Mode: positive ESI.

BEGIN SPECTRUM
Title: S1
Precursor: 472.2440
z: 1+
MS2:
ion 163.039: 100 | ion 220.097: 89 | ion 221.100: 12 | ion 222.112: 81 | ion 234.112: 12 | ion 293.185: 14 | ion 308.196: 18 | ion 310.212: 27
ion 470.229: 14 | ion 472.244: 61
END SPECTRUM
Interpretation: Composition C25H34N3O6+; not identified further. tR 201 s.
Annotated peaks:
  163.039 C9H7O3+
  220.097 C12H14NO3+
  222.112 C12H16NO3+
  234.112 C13H16NO3+
  293.185 C16H25N2O3+
  308.196 C16H26N3O3+
  310.212 C16H28N3O3+
  472.244 precursor

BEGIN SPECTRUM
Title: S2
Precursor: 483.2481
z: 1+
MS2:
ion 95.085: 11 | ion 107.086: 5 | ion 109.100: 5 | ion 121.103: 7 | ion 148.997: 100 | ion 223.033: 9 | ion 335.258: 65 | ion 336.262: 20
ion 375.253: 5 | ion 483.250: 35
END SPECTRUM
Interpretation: Likely formula C23H41O7P ([M+Na]+, ion C23H41NaO7P+). Class: Glycerophospholipids. tR 421 s.
Chance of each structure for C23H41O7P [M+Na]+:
  CCC=CCC=CCC=CCCCCCCCC(=O)OCC(O)COP(=O)(O)OCC, p=0.43
  CCC=CCC=CCC=CCCCCCCCC(=O)OC(CO)COP(=O)(O)OCC (in silico), p=0.03
  none of these, p=0.54
Annotated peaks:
  95.085 C7H11+
  107.086 C8H11+
  148.997 C2H7NaO4P+
  223.033 C5H13NaO6P+
  335.258 C21H35O3+
  375.253 C23H35O4+
  483.250 precursor

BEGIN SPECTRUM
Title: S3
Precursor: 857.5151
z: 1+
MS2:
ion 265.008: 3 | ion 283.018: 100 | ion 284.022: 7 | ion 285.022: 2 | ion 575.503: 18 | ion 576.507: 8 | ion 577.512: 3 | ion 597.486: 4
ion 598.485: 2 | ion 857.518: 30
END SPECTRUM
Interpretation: Likely formula C43H79O13P ([M+Na]+, ion C43H79NaO13P+). tR 606 s.
Annotated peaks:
  283.018 C6H13NaO9P+
  857.518 precursor

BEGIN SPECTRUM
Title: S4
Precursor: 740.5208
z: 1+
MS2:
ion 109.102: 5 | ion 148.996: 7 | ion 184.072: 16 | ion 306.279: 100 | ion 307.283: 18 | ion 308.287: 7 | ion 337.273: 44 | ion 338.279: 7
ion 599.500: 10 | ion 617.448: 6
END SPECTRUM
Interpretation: Composition C41H75NO8P+; not identified further. tR 565 s.
Annotated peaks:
  109.102 C8H13+
  184.072 C5H15NO4P+
  306.279 C20H36NO+
  337.273 C21H37O3+
  599.500 C39H67O4+

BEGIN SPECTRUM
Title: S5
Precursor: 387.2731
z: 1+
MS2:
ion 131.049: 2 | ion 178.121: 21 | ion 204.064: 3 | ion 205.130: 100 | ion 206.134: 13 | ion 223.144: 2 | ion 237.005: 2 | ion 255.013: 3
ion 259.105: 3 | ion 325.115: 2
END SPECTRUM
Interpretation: Composition C20H36N4NaO2+; not identified further. tR 246 s.
Annotated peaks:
  205.130 C10H18N2NaO+

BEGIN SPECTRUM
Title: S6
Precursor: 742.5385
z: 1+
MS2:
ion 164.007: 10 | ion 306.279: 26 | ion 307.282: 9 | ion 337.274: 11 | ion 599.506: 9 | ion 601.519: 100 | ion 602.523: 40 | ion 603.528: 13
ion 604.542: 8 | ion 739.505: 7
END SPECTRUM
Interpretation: Lipid: PE 36:3 (C41H76NO8P, [M+H]+). tR 590 s.
Annotated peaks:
  306.279 C20H36NO+
  337.274 C21H37O3+
  599.506 C39H67O4+
  601.519 C39H69O4+

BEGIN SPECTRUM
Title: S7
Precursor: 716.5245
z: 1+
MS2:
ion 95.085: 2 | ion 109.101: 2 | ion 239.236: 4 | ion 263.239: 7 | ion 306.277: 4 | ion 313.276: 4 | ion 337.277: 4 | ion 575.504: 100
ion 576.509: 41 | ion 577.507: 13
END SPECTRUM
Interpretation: phosphatidylethanolamine; PE 34:2; C39H74NO8P; [M+H]+. Sum composition; the individual chains are not resolved. tR 579 s.
Annotated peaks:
  239.236 C16H31O+
  306.277 C20H36NO+
  575.504 C37H67O4+

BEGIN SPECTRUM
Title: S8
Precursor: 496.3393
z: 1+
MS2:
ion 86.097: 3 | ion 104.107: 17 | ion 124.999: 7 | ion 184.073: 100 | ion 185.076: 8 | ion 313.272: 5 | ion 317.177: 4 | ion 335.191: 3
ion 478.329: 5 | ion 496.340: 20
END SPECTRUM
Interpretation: Lipid: LPC 16:0 (C24H50NO7P, [M+H]+). tR 423 s.
Annotated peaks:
  104.107 C5H14NO+
  124.999 C2H6O4P+
  184.073 C5H15NO4P+
  313.272 C19H37O3+
  478.329 C24H49NO6P+ (loss of H2O)
  496.340 precursor

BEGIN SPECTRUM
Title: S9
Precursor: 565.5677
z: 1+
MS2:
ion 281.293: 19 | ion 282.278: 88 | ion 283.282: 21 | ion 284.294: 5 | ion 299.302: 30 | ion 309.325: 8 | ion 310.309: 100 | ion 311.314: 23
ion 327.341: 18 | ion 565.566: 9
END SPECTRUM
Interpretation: Likely formula C36H72N2O2 ([M+H]+, ion C36H73N2O2+). Class: Fatty Acyls. tR 536 s.
Chance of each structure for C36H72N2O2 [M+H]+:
  N-[2-(hexadecanoylamino)ethyl]octadecanamide, CCCCCCCCCCCCCCCCCC(=O)NCCNC(=O)CCCCCCCCCCCCCCC, p=0.52
  none of these, p=0.48
Annotated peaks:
  281.293 C18H37N2+
  282.278 C18H36NO+
  284.294 C18H38NO+
  309.325 C20H41N2+
  310.309 C20H40NO+
  565.566 precursor

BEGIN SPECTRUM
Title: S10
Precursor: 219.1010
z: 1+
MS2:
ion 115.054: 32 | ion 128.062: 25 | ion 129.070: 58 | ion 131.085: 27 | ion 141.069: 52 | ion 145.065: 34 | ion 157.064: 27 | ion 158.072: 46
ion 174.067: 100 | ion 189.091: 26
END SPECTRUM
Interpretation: Composition C13H15O3+; not identified further. tR 226 s.
Annotated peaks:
  115.054 C9H7+
  128.062 C10H8+•
  129.070 C10H9+ (loss of C3H6O3)
  131.085 C10H11+ (loss of C3H4O3)
  141.069 C11H9+ (loss of C2H6O3)
  145.065 C10H9O+ (loss of C3H6O2)
  157.064 C11H9O+ (loss of C2H6O2)
  158.072 C11H10O+•
  174.067 C11H10O2+•
  189.091 C12H13O2+ (loss of CH2O)

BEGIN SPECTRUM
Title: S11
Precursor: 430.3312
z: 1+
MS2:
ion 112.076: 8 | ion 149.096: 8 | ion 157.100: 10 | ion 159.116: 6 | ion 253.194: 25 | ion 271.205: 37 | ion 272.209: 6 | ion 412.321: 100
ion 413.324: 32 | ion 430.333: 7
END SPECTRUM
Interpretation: Composition C27H44NO3+; not identified further. Class: Steroids and steroid derivatives. tR 231 s.
Annotated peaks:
  112.076 C6H10NO+
  149.096 C10H13O+
  157.100 C12H13+
  159.116 C12H15+
  253.194 C19H25+
  271.205 C19H27O+
  412.321 C27H42NO2+ (loss of H2O)
  430.333 precursor

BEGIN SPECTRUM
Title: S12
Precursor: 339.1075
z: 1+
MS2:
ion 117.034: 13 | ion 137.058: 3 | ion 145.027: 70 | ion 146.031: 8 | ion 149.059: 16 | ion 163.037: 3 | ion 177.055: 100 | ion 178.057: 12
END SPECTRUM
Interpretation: Composition C16H19O8+; not identified further. tR 232 s.
Annotated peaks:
  117.034 C8H5O+
  145.027 C9H5O2+
  149.059 C9H9O2+
  177.055 C10H9O3+

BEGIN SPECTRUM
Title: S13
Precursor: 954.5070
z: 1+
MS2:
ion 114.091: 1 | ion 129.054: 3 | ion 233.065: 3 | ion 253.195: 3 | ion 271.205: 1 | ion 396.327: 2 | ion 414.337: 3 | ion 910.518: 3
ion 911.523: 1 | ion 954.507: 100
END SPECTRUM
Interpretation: Likely formula C48H75NO18 ([M+H]+, ion C48H76NO18+). tR 280 s.
Annotated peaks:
  114.091 C6H12NO+
  129.054 C6H9O3+
  233.065 C9H13O7+
  253.195 C19H25+
  271.205 C19H27O+
  396.327 C27H42NO+
  414.337 C27H44NO2+
  910.518 C47H76NO16+ (loss of CO2)
  954.507 precursor

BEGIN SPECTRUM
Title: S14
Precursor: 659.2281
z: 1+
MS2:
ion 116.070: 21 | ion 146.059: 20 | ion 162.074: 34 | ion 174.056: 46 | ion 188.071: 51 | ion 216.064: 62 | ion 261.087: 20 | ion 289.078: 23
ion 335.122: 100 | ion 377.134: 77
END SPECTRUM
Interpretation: Likely formula C28H38N2O16 ([M+H]+, ion C28H39N2O16+). tR 205 s.
Annotated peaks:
  116.070 C5H10NO2+
  146.059 C9H8NO+
  188.071 C11H10NO2+
  216.064 C12H10NO3+
  261.087 C13H13N2O4+
  335.122 C16H19N2O6+
  377.134 C18H21N2O7+

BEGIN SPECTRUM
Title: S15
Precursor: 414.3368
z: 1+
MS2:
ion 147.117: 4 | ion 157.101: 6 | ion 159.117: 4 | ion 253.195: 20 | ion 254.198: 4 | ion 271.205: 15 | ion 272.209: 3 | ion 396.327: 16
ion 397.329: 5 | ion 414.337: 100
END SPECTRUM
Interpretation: Putatively Solasodine (C27H43NO2, [M+H]+): CC1CCC2(NC1)OC1CC3C4CC=C5CC(O)CCC5(C)C4CCC3(C)C1C2C. tR 268 s.
Annotated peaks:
  147.117 C11H15+
  157.101 C12H13+
  159.117 C12H15+
  253.195 C19H25+
  271.205 C19H27O+
  396.327 C27H42NO+ (loss of H2O)
  414.337 precursor

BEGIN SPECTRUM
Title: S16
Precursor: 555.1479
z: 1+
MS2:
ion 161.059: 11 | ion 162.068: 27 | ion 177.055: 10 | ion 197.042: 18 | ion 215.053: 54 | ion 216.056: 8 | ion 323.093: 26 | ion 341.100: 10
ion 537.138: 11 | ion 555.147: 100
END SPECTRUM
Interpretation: Likely formula C26H28O12 ([M+Na]+, ion C26H28NaO12+). tR 259 s.
Annotated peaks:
  161.059 C10H9O2+
  162.068 C10H10O2+•
  177.055 C10H9O3+
  197.042 C7H10NaO5+
  215.053 C7H12NaO6+
  537.138 C26H26NaO11+ (loss of H2O)
  555.147 precursor

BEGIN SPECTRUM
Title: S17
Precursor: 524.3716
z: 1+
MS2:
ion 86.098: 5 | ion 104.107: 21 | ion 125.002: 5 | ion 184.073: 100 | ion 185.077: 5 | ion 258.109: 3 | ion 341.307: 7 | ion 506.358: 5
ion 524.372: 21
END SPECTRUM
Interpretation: Lipid: LPC 18:0 (C26H54NO7P, [M+H]+). The spectrum gives chain length, not branching or attachment site. tR 460 s.
Annotated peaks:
  104.107 C5H14NO+
  184.073 C5H15NO4P+
  506.358 C26H53NO6P+ (loss of H2O)
  524.372 precursor

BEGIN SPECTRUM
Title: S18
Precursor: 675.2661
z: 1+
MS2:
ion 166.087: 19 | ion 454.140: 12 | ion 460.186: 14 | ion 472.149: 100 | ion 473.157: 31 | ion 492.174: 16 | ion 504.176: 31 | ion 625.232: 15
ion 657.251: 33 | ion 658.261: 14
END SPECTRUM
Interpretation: Likely formula C35H38N4O10 ([M+H]+, ion C35H39N4O10+). tR 288 s.
Annotated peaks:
  166.087 C9H12NO2+
  454.140 C26H20N3O5+
  460.186 C26H26N3O5+
  472.149 C26H22N3O6+
  492.174 C26H26N3O7+
  504.176 C27H26N3O7+
  625.232 C34H33N4O8+ (loss of CH6O2)
  657.251 C35H37N4O9+ (loss of H2O)
  658.261 C35H38N4O9+•

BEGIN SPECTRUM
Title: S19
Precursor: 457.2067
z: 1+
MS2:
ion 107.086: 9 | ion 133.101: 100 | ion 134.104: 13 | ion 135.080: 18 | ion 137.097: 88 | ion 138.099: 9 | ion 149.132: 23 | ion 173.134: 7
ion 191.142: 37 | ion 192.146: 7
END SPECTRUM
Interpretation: Composition C22H33O10+; not identified further. Class: Fatty Acyls. tR 253 s.
Annotated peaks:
  107.086 C8H11+
  133.101 C10H13+
  135.080 C9H11O+
  137.097 C9H13O+
  149.132 C11H17+
  191.142 C13H19O+

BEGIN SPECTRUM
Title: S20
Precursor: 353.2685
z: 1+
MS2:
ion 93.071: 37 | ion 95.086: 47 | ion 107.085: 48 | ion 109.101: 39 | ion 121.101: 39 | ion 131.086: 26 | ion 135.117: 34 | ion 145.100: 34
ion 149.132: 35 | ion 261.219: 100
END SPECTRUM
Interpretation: Composition C21H37O4+; not identified further. Class: Fatty Acyls. tR 412 s.
Annotated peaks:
  95.086 C7H11+
  107.085 C8H11+
  109.101 C8H13+
  121.101 C9H13+
  131.086 C10H11+
  135.117 C10H15+
  145.100 C11H13+
  149.132 C11H17+
  261.219 C18H29O+ (loss of C3H8O3)

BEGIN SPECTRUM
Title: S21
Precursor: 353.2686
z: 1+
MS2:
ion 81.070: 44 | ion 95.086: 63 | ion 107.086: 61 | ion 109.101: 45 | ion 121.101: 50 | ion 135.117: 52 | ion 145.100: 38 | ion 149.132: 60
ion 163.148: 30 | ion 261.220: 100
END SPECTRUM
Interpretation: Composition C21H37O4+; not identified further. Class: Fatty Acyls. tR 380 s.
Annotated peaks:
  81.070 C6H9+
  95.086 C7H11+
  107.086 C8H11+
  109.101 C8H13+
  121.101 C9H13+
  135.117 C10H15+
  145.100 C11H13+
  149.132 C11H17+
  163.148 C12H19+
  261.220 C18H29O+ (loss of C3H8O3)

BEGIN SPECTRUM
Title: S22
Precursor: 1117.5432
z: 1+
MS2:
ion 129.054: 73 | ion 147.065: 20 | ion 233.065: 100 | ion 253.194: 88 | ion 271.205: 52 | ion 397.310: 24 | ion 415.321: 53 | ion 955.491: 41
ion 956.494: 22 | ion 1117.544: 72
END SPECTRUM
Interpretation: Likely formula C54H84O24 ([M+H]+, ion C54H85O24+). tR 285 s.
Annotated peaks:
  129.054 C6H9O3+
  147.065 C6H11O4+
  233.065 C9H13O7+
  253.194 C19H25+
  271.205 C19H27O+
  397.310 C27H41O2+
  415.321 C27H43O3+
  955.491 C48H75O19+
  956.494 C48H76O19+•
  1117.544 precursor

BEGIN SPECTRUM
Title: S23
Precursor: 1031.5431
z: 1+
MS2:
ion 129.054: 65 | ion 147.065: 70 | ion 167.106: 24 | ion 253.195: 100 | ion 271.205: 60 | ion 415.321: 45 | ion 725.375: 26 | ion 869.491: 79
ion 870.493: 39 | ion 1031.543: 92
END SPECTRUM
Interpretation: Composition C51H83O21+; not identified further. tR 278 s.
Chance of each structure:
  Protodioscin, CC(CCC1(O)OC2CC3C4CC=C5CC(OC6OC(CO)C(OC7OC(C)C(O)C(O)C7O)C(O)C6OC6OC(C)C(O)C(O)C6O)CCC5(C)C4CCC3(C)C2C1C)COC1OC(CO)C(O)C(O)C1O as [M+H-H2O]+, p=0.29
  Pseudoprotodioscin, CC1=C(CCC(C)COC2OC(CO)C(O)C(O)C2O)OC2CC3C4CC=C5CC(OC6OC(CO)C(OC7OC(C)C(O)C(O)C7O)C(O)C6OC6OC(C)C(O)C(O)C6O)CCC5(C)C4CCC3(C)C12 as [M+H]+, p=0.06
  CC(CCC1(O)OC2CC3C4CC=C5CC(OC6OC(CO)C(O)C(OC7OC(C)C(O)C(O)C7O)C6OC6OC(C)C(O)C(O)C6O)CCC5(C)C4CCC3(C)C2C1C)COC1OC(CO)C(O)C(O)C1O as [M+H-H2O]+, p=0.04
  none of these, p=0.61
Annotated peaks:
  129.054 C6H9O3+
  147.065 C6H11O4+
  167.106 C10H15O2+
  253.195 C19H25+
  271.205 C19H27O+
  415.321 C27H43O3+
  869.491 C45H73O16+
  1031.543 precursor

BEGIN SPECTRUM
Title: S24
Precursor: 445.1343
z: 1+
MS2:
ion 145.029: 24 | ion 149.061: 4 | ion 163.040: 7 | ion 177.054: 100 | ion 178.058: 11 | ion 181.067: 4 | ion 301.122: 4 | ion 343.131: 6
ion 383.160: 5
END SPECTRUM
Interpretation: Likely formula C19H24O12 ([M+H]+, ion C19H25O12+). Class: Organooxygen compounds. tR 192 s.
Annotated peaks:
  145.029 C9H5O2+
  149.061 C9H9O2+
  177.054 C10H9O3+

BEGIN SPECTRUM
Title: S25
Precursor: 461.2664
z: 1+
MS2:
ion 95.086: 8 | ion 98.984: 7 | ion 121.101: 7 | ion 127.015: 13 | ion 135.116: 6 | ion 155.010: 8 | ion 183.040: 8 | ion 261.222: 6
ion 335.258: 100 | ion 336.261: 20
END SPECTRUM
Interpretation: Likely formula C23H41O7P ([M+H]+, ion C23H42O7P+). tR 421 s.
Chance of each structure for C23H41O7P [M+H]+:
  CCC=CCC=CCC=CCCCCCCCC(=O)OCC(O)COP(=O)(O)OCC, p=0.44
  CCC=CCC=CCC=CCCCCCCCC(=O)OC(CO)COP(=O)(O)OCC (in silico), p=0.04
  none of these, p=0.52
Annotated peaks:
  98.984 H4O4P+
  121.101 C9H13+
  127.015 C2H8O4P+
  135.116 C10H15+
  155.010 C3H8O5P+
  183.040 C5H12O5P+
  261.222 C18H29O+
  335.258 C21H35O3+

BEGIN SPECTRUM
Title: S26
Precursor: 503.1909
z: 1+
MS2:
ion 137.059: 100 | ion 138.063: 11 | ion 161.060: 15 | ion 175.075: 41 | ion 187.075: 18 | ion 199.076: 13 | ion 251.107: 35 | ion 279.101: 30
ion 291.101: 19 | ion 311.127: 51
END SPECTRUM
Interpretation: Putatively Dehydrodiconiferyl alcohol 4-O-beta-D-glucopyranoside (C26H32O11, [M+H-H2O]+): COc1cc(C2Oc3c(OC)cc(C=CCO)cc3C2CO)ccc1OC1OC(CO)C(O)C(O)C1O Isomers are not excluded. tR 226 s.
Annotated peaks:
  137.059 C8H9O2+
  161.060 C10H9O2+
  175.075 C11H11O2+
  187.075 C12H11O2+
  199.076 C13H11O2+
  251.107 C17H15O2+
  279.101 C18H15O3+
  291.101 C19H15O3+
  311.127 C19H19O4+

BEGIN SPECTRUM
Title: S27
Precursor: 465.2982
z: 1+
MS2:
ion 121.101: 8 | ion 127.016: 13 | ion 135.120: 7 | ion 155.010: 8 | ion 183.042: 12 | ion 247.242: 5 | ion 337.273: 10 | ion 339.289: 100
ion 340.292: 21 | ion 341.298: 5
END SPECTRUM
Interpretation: Likely formula C23H45O7P ([M+H]+, ion C23H46O7P+). tR 477 s.
Chance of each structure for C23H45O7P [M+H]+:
  CCCCCCCCC=CCCCCCCCC(=O)OCC(O)COP(=O)(O)OCC, p=0.48
  CCCCCCCCC=CCCCCCCCC(=O)OCC(O)COP(=O)(OC)OC, p=0.19
  none of these, p=0.33
Annotated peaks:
  121.101 C9H13+
  127.016 C2H8O4P+
  155.010 C3H8O5P+
  183.042 C5H12O5P+
  247.242 C18H31+
  337.273 C21H37O3+
  339.289 C21H39O3+

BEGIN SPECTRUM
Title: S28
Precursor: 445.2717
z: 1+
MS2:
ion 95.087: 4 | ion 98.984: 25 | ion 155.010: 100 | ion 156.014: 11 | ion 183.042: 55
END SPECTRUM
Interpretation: Composition C23H42O6P+; not identified further. This ion alone may not settle the call. tR 445 s.
Annotated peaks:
  98.984 H4O4P+
  155.010 C3H8O5P+
  183.042 C5H12O5P+

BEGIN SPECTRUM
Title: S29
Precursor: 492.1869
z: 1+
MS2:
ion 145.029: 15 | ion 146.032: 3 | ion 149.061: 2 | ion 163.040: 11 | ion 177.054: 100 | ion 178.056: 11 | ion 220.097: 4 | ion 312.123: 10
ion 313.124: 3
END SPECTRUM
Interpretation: Likely formula C24H29NO10 ([M+H]+, ion C24H30NO10+). tR 200 s.
Annotated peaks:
  145.029 C9H5O2+
  163.040 C9H7O3+
  177.054 C10H9O3+
  312.123 C18H18NO4+

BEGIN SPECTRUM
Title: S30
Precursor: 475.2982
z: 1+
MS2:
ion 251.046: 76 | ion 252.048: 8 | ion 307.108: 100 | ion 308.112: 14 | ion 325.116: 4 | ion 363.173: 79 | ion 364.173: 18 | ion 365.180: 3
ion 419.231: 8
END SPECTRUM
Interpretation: Likely formula C28H43O4P ([M+H]+, ion C28H44O4P+). tR 492 s.
Chance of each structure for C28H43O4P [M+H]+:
  bis(2,4-ditert-butylphenyl) hydrogen phosphate, CC(C)(C)c1ccc(OP(=O)(O)Oc2ccc(C(C)(C)C)cc2C(C)(C)C)c(C(C)(C)C)c1, p=0.30
  bis(2,6-ditert-butylphenyl) hydrogen phosphate, CC(C)(C)c1cccc(C(C)(C)C)c1OP(=O)(O)Oc1c(C(C)(C)C)cccc1C(C)(C)C, p=0.07
  CC(C)(C)CC(C)(C)c1ccc(OP(=O)(O)Oc2ccc(C(C)(C)CC(C)(C)C)cc2)cc1, p=0.04
  bis(3,5-ditert-butylphenyl) hydrogen phosphate, CC(C)(C)c1cc(OP(=O)(O)Oc2cc(C(C)(C)C)cc(C(C)(C)C)c2)cc(C(C)(C)C)c1, p=0.03
  none of these, p=0.56
Annotated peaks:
  251.046 C12H12O4P+
  307.108 C16H20O4P+
  363.173 C20H28O4P+

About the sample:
Source given for the study: food metagenome
MS platform: maXis
Preparation in this study: Standard ethanol extraction of food; C18 reversed-phase UHPLC, Bruker maXis Impact QTOF, positive polarity LC-MS/MS.
Material: Eggplant_raw
Method: C18 UHPLC, positive mode, maXis Impact
Extract: ethanol
Data set: GFOP - Food - plate26 fruit/veg mixed
Keywords: GFOP, food, fruit, mixed foods
Accession: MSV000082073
